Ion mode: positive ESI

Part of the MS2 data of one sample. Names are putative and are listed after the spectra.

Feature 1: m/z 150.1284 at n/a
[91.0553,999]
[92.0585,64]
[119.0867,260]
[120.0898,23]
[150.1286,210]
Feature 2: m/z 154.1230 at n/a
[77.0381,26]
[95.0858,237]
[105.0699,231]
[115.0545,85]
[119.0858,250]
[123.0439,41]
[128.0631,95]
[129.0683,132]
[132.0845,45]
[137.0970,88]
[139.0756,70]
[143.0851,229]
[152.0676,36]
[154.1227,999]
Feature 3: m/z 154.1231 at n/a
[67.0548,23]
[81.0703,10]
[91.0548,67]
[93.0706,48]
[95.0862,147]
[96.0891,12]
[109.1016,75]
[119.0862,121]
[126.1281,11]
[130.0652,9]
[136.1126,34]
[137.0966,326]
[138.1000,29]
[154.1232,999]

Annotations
1 (150.1284): Composition C10H16N+; not identified further.
Assigned peaks: 91.0553: C7H7+; 119.0867: C9H11+; 150.1286: precursor
2 (154.1230): Composition C9H16NO+; not identified further. Estimated probability 0.96.
Assigned peaks: 77.0381: C6H5+; 95.0858: C7H11+; 105.0699: C8H9+; 119.0858: C9H11+; 137.0970: C9H13O+; 154.1227: precursor
3 (154.1231): Composition C9H16NO+; not identified further. Estimated probability 1.00.
Assigned peaks: 67.0548: C5H7+; 91.0548: C7H7+; 93.0706: C7H9+; 95.0862: C7H11+; 109.1016: C8H13+; 119.0862: C9H11+; 136.1126: C9H14N+; 137.0966: C9H13O+; 154.1232: precursor
